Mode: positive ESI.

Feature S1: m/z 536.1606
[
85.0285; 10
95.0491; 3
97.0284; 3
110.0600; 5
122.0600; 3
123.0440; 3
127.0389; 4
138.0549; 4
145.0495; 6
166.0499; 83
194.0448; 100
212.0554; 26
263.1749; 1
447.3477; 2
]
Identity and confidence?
Ion formula C21H30NO15+; adduct and structure open. Confidence 1.00. Elutes at 1.9 min.
Peak assignments: 85.0285 C4H5O2+; 110.0600 C6H8NO+; 145.0495 C6H9O4+; 166.0499 C8H8NO3+; 194.0448 C9H8NO4+; 212.0554 C9H10NO5+

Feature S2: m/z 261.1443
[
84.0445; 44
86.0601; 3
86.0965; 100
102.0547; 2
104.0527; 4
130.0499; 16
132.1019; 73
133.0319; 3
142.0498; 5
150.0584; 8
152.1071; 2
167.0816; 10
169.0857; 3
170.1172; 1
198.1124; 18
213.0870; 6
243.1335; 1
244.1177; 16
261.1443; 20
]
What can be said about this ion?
gamma-Glutamylleucine, C11H20N2O5, [M+H]+, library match (level 2). SMILES CC(C)CC(N=C(O)CCC(N)C(=O)O)C(=O)O No standard was run, so an isomer is possible. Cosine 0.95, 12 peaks. Elutes at 1.2 min.
Peak assignments: 84.0445 C4H6NO+; 86.0601 C4H8NO+; 86.0965 C5H12N+; 102.0547 C4H8NO2+; 130.0499 C5H8NO3+; 132.1019 C6H14NO2+; 142.0498 C6H8NO3+; 152.1071 C9H14NO+; 170.1172 C9H16NO2+ (C2H5NO3 lost); 198.1124 C10H16NO3+ (CH5NO2 lost); 243.1335 C11H19N2O4+ (H2O lost); 244.1177 C11H18NO5+ (NH3 lost); 261.1443 C11H21N2O5+ (precursor)

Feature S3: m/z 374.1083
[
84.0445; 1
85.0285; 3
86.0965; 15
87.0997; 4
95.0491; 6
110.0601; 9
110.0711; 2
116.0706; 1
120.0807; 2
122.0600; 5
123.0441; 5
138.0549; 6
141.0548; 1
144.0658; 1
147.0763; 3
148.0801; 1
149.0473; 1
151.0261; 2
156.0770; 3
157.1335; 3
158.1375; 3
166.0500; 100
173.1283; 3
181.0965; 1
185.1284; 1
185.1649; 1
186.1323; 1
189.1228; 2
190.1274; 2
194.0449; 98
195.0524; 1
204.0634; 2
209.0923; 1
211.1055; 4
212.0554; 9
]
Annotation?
C15H19NO10, [M+H]+: DIMBOA + O-Hex or an isomer (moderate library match). COc1ccc2c(c1)OC(OC1OC(CO)C(O)C(O)C1O)C(=O)N2O. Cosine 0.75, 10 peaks. Elutes at 1.9 min.
Peak assignments: 85.0285 C4H5O2+; 95.0491 C6H7O+; 110.0601 C6H8NO+; 122.0600 C7H8NO+; 138.0549 C7H8NO2+; 166.0500 C8H8NO3+; 194.0449 C9H8NO4+; 212.0554 C9H10NO5+

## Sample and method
Organism: Zea mays, Bacillus subtilis
Acquired on: Q-Exactive
Preparation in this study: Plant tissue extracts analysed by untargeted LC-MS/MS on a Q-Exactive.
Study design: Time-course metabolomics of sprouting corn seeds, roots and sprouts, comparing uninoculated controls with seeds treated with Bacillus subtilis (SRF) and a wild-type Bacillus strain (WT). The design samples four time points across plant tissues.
Run details: material: seed; time: time point T4
Study: Corn Time Laps II
